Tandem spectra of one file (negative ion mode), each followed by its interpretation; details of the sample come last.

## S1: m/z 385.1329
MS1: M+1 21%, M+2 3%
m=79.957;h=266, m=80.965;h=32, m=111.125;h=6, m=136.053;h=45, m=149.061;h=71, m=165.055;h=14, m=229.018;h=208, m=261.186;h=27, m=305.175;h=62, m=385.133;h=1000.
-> Ion C18H25O7S-, likely [M-H]- of C18H26O7S; structure open. Confidence 0.99. RT 11.1 min. Energy setting: 30.
Possible structures for C18H26O7S [M-H]- (probability): 0.20 Cc1c(OS(=O)(=O)O)cc2c(c1C)OC(C)(CCCC(C)C(=O)O)CC2 (in silico); 0.80 other
Peak formulas, by exact mass: 80.965 HO3S-; 136.053 C8H8O2-•; 149.061 C9H9O2-; 165.055 C9H9O3-; 229.018 C9H9O5S-; 261.186 C17H25O2-; 305.175 C18H25O4-; 385.133 precursor

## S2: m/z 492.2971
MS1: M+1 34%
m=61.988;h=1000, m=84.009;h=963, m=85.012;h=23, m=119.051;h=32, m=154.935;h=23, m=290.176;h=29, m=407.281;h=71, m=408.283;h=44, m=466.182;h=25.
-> Formula only (level 4): ion C27H42NO7-; adduct uncertain. RT 11.1 min. Energy setting: 30.
Peak formulas, by exact mass: 84.009 C3H2NO2-; 407.281 C24H39O5-

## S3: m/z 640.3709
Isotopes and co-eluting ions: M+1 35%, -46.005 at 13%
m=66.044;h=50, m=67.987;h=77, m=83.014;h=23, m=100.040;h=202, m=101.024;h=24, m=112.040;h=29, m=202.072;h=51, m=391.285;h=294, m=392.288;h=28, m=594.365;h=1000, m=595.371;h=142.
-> Ion formula C33H54NO11-; adduct and structure open. Class: Steroids and steroid derivatives. Confidence 1.00. RT 11.1 min. Energy setting: 30.
Peak formulas, by exact mass: 100.040 C4H6NO2-; 202.072 C8H12NO5-; 391.285 C24H39O4-; 594.365 C32H52NO9-

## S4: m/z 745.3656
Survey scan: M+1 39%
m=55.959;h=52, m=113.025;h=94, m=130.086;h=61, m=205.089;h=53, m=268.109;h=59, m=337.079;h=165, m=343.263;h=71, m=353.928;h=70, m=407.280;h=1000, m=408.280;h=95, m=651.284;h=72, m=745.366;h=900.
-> Ion C36H57O16-, likely [M-H]- of C36H58O16; structure open. Class: Steroids and steroid derivatives. Confidence 0.95. RT 10.7 min. Energy setting: 30.
Possible structures for C36H58O16 [M-H]- (probability): 0.10 CC(CCC(=O)OC1OC(CO)C(OC2OC(C(=O)O)C(O)C(O)C2O)C(O)C1O)C1CCC2C3C(O)CC4CC(O)CCC4(C)C3CC(O)C12C (in silico); 0.06 CC(CCC(=O)OC1OC(COC2OC(C(=O)O)C(O)C(O)C2O)C(O)C(O)C1O)C1CCC2C3C(O)CC4CC(O)CCC4(C)C3CC(O)C12C (in silico); 0.84 other
Peak formulas, by exact mass: 113.025 C5H5O3-; 407.280 C24H39O5-; 745.366 precursor

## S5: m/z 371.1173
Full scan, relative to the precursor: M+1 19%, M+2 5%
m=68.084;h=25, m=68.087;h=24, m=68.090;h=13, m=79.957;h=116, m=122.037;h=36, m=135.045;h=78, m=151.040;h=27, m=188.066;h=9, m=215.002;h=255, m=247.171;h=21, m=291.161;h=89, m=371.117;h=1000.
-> Ion C17H23O7S-, likely [M-H]- of C17H24O7S; structure open. Confidence 0.98. RT 10.7 min. Energy setting: 30.
Possible structures for C17H24O7S [M-H]- (probability): 0.11 Cc1cc(OS(=O)(=O)O)cc2c1OC(C)(CCCC(C)C(=O)O)CC2 (in silico); 0.89 other
Peak formulas, by exact mass: 122.037 C7H6O2-•; 135.045 C8H7O2-; 151.040 C8H7O3-; 215.002 C8H7O5S-; 247.171 C16H23O2-; 371.117 precursor

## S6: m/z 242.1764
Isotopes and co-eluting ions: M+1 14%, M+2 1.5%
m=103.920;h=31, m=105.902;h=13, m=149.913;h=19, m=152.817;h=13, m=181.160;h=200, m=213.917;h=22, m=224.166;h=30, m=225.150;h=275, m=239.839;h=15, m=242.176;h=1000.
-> Ion C13H24NO3-, likely [M-H]- of C13H25NO3; structure open. Class: Fatty Acyls. Confidence 0.98. RT 11.1 min. Energy setting: 30.
Possible structures for C13H25NO3 [M-H]- (probability): 0.17 13-amino-13-oxotridecanoic acid, NC(=O)CCCCCCCCCCCC(=O)O (in silico); 0.83 other
Peak formulas, by exact mass: 181.160 C12H21O-; 224.166 C13H22NO2-; 225.150 C13H21O3-; 242.176 precursor

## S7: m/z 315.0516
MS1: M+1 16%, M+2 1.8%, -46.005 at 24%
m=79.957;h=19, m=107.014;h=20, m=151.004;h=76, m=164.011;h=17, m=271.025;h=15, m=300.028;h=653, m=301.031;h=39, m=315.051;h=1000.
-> [M-H]-, C16H12O7, COc1cc(-c2oc3cc(O)cc(O)c3c(=O)c2O)ccc1O, Isorhamnetin [level 2] Could also be Tamarixetin (COc1ccc(-c2oc3cc(O)cc(O)c3c(=O)c2O)cc1O). (Phenylpropanoids and polyketides / Flavonoids). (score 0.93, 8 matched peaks). RT 11.1 min. Energy setting: 30.
Peak formulas, by exact mass: 300.028 C15H8O7-•; 315.051 precursor

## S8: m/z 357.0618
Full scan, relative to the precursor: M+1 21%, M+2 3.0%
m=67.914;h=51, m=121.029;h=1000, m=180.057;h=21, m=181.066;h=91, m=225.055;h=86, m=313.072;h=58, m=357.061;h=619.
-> Ion formula C18H13O8-; adduct and structure open. Confidence 0.99. RT 11.2 min. Energy setting: 30.
Peak formulas, by exact mass: 121.029 C7H5O2-; 181.066 C13H9O-; 225.055 C14H9O3-; 313.072 C17H13O6-; 357.061 precursor

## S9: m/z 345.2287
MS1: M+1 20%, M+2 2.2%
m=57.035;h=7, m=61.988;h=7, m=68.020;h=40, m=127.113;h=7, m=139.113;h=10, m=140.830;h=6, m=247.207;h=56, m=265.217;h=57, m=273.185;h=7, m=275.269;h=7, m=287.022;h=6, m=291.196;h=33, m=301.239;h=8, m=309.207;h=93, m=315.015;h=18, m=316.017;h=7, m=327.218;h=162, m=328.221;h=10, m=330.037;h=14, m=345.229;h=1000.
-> Ion C18H33O6-, likely [M-H]- of C18H34O6; structure open. Class: Fatty Acyls. Confidence 0.97. RT 10.9 min. Energy setting: 30.
Possible structures for C18H34O6 [M-H]- (probability): 0.30 Phloionic acid, O=C(O)CCCCCCCC(O)C(O)CCCCCCCC(=O)O; 0.03 O=C(O)CCCCCCCCC(O)C(O)CCCCCCC(=O)O (in silico); 0.67 other
Peak formulas, by exact mass: 57.035 C3H5O-; 127.113 C8H15O-; 139.113 C9H15O-; 247.207 C17H27O-; 265.217 C17H29O2-; 273.185 C18H25O2-; 291.196 C18H27O3-; 301.239 C17H33O4-; 309.207 C18H29O4-; 327.218 C18H31O5-; 345.229 precursor

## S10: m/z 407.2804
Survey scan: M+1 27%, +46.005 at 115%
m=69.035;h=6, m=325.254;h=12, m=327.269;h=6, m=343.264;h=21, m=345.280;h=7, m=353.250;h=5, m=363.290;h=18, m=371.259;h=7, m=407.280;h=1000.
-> Formula C24H40O5, ion [M-H]-. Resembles cholic acid (CC(CCC(=O)O)C1CCC2C3C(O)CC4CC(O)CCC4(C)C3CC(O)C12C) but not peak for peak; possibly an isomer. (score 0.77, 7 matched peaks). RT 11.1 min. Energy setting: 30.
Peak formulas, by exact mass: 325.254 C23H33O-; 327.269 C23H35O-; 343.264 C23H35O2-; 345.280 C23H37O2-; 363.290 C23H39O3-; 371.259 C24H35O3-; 407.280 precursor

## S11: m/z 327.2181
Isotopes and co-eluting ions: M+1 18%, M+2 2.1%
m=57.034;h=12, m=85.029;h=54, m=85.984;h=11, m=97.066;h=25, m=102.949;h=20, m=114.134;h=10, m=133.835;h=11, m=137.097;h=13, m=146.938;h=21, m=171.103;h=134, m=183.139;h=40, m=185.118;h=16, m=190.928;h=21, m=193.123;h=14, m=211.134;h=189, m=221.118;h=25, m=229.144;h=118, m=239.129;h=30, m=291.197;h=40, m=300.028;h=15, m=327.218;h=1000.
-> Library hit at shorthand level: FA 18:2;O3 | C18H32O5 | [M-H]-. Class: fatty acid. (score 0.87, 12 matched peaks). RT 10.8 min. Energy setting: 30.
Peak formulas, by exact mass: 85.029 C4H5O2-; 97.066 C6H9O-; 137.097 C9H13O-; 171.103 C9H15O3-; 183.139 C11H19O2-; 185.118 C10H17O3-; 193.123 C12H17O2-; 211.134 C12H19O3-; 229.144 C12H21O4-; 239.129 C13H19O4-; 291.197 C18H27O3-; 327.218 precursor

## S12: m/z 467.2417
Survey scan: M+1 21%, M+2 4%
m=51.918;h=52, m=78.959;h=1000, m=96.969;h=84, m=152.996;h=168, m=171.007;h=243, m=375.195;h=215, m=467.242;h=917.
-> Ion C21H40O9P-, likely [M-H]- of C21H41O9P; structure open. Confidence 0.71. RT 10.9 min. Energy setting: 30.
Peak formulas, by exact mass: 78.959 O3P-; 96.969 H2O4P-; 152.996 C3H6O5P-; 171.007 C3H8O6P-; 375.195 C18H32O6P-; 467.242 precursor

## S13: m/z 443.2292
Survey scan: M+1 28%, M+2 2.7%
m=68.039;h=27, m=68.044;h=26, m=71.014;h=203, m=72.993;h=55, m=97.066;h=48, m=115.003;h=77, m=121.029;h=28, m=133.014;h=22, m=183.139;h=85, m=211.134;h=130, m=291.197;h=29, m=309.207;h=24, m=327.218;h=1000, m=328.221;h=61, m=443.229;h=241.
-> Ion C22H35O9-, likely [M-H]- of C22H36O9; structure open. Confidence 0.84. RT 10.9 min. Energy setting: 30.
Peak formulas, by exact mass: 71.014 C3H3O2-; 72.993 C2HO3-; 97.066 C6H9O-; 115.003 C4H3O4-; 183.139 C11H19O2-; 211.134 C12H19O3-; 327.218 C18H31O5-; 443.229 precursor

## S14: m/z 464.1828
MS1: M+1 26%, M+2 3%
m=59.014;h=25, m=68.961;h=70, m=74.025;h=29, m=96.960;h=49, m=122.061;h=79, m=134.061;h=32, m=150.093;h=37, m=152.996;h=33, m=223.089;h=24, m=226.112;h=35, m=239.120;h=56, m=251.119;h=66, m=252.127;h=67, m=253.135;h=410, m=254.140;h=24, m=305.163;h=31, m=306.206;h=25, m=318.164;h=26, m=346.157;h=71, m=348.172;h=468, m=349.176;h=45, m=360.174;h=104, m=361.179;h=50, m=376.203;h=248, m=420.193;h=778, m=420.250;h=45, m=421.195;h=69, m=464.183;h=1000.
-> Ion C25H26N3O6-, likely [M-H]- of C25H27N3O6; structure open. Class: Tetrapyrroles and derivatives. Confidence 0.97. RT 11.1 min. Energy setting: 30.
Possible structures for C25H27N3O6 [M-H]- (probability): 0.43 Uroerythrin, C=CC1=C(C)C(=O)N=C1C=c1[nH]c(=Cc2[nH]c(O)c(C)c2CCC(=O)O)c(CCC(=O)O)c1C; 0.23 C=CC1=C(C)C(C=c2[nH]c(=Cc3[nH]c(O)c(C)c3CCC(=O)O)c(CCC(=O)O)c2C)=NC1=O; 0.34 other
Peak formulas, by exact mass: 122.061 C7H8NO-; 134.061 C8H8NO-; 150.093 C9H12NO-; 239.120 C15H15N2O-; 251.119 C16H15N2O-; 253.135 C16H17N2O-; 346.157 C21H20N3O2-; 348.172 C21H22N3O2-; 376.203 C23H26N3O2-; 420.193 C24H26N3O4-; 464.183 precursor

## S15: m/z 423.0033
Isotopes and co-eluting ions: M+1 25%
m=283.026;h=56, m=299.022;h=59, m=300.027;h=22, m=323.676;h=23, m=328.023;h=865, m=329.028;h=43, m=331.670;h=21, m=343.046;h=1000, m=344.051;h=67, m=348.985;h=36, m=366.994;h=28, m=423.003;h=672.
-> Ion C17H11O11S-, likely [M-H]- of C17H12O11S; structure open. Confidence 0.98. RT 10.7 min. Energy setting: 30.
Peak formulas, by exact mass: 343.046 C17H11O8-; 423.003 precursor

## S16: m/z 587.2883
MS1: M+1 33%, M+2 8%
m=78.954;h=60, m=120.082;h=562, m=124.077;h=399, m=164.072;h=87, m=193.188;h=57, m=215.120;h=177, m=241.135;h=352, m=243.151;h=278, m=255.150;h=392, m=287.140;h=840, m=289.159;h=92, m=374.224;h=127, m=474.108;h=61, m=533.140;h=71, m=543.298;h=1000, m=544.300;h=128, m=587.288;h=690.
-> Ion C33H39N4O6-, likely [M-H]- of C33H40N4O6; structure open. Class: Tetrapyrroles and derivatives. Confidence 0.99. RT 11.1 min. Energy setting: 30.
Possible structures for C33H40N4O6 [M-H]- (probability): 0.26 CCC1=C(C)C(C=c2[nH]c(=Cc3[nH]c(CC4NC(=O)C(C)=C4CC)c(C)c3CCC(=O)O)c(CCC(=O)O)c2C)=NC1=O; 0.07 C=CC1=C(C)C(=O)NC1Cc1[nH]c(Cc2[nH]c3c(c2C)C(=O)CC3=C2NC(C(=O)O)C(C)C2CCC(=O)O)c(CC)c1C; 0.04 CCC1=C(C)C(=O)NC1=Cc1[nH]c(Cc2[nH]c(C=C3NC(=O)C(C)=C3CC)c(CCC(=O)O)c2C)c(C)c1CCC(=O)O; 0.63 other
Peak formulas, by exact mass: 120.082 C8H10N-; 124.077 C7H10NO-; 164.072 C9H10NO2-; 215.120 C13H15N2O-; 241.135 C15H17N2O-; 243.151 C15H19N2O-; 255.150 C16H19N2O-; 287.140 C16H19N2O3-; 289.159 C21H21O-; 374.224 C24H28N3O-; 543.298 C32H39N4O4-; 587.288 precursor

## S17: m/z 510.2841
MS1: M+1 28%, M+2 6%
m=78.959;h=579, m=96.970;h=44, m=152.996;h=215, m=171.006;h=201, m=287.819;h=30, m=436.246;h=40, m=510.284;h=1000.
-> Ion C23H45NO9P-, likely [M-H]- of C23H46NO9P; structure open. Confidence 0.97. RT 11.1 min. Energy setting: 30.
Possible structures for C23H46NO9P [M-H]- (probability): 0.12 CCCCCCCCCCCCCCCCC(=O)NC(COP(=O)(O)OCC(O)CO)C(=O)O (in silico); 0.05 1-(2-methoxy-6Z-hexadecenyl)-glycero-3-phosphoserine, CCCCCCCCCC=CCCCC(COCC(O)COP(=O)(O)OCC(N)C(=O)O)OC; 0.83 other
Peak formulas, by exact mass: 78.959 O3P-; 96.970 H2O4P-; 152.996 C3H6O5P-; 171.006 C3H8O6P-; 436.246 C20H39NO7P-; 510.284 precursor

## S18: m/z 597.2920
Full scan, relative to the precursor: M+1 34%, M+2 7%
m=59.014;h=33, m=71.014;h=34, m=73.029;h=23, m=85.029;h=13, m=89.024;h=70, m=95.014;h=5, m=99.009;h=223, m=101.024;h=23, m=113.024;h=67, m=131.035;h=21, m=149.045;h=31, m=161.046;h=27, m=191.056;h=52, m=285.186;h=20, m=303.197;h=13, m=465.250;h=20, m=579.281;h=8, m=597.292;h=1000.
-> Ion C30H45O12-, likely [M-H]- of C30H46O12; structure open. Confidence 0.97. RT 11.1 min. Energy setting: 30.
Peak formulas, by exact mass: 59.014 C2H3O2-; 71.014 C3H3O2-; 73.029 C3H5O2-; 85.029 C4H5O2-; 89.024 C3H5O3-; 99.009 C4H3O3-; 101.024 C4H5O3-; 113.024 C5H5O3-; 131.035 C5H7O4-; 149.045 C5H9O5-; 161.046 C6H9O5-; 191.056 C7H11O6-; 285.186 C19H25O2-; 303.197 C19H27O3-; 465.250 C25H37O8-; 597.292 precursor

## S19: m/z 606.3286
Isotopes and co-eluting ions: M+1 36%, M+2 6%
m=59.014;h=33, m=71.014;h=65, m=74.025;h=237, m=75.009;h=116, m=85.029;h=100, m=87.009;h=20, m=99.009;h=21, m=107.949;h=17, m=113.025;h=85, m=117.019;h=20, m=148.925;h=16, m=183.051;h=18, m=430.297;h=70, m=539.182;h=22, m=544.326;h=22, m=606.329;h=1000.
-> Ion C32H48NO10-, likely [M-H]- of C32H49NO10; structure open. Class: Steroids and steroid derivatives. Confidence 0.93. RT 11.1 min. Energy setting: 30.
Possible structures for C32H49NO10 [M-H]- (probability): 0.17 CC(CCC(=O)NCC(=O)O)C1CCC2C3CC=C4CC(OC5OC(C(=O)O)C(O)C(O)C5O)CCC4(C)C3CCC12C (in silico); 0.83 other
Peak formulas, by exact mass: 59.014 C2H3O2-; 71.014 C3H3O2-; 74.025 C2H4NO2-; 75.009 C2H3O3-; 85.029 C4H5O2-; 87.009 C3H3O3-; 99.009 C4H3O3-; 113.025 C5H5O3-; 117.019 C4H5O4-; 183.051 C5H11O7-; 430.297 C26H40NO4-; 544.326 C31H46NO7-; 606.329 precursor

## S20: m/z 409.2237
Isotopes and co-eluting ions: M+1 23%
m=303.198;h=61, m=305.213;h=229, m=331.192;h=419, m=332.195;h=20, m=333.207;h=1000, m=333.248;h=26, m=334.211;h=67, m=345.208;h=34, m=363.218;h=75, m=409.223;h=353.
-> Ion formula C22H33O7-; adduct and structure open. Confidence 0.98. RT 11.0 min. Energy setting: 30.
Peak formulas, by exact mass: 305.213 C19H29O3-; 331.192 C20H27O4-; 333.207 C20H29O4-; 363.218 C21H31O5-; 409.223 precursor

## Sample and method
Mass spectrometer: Thermo Scientific Q Exactive Plus
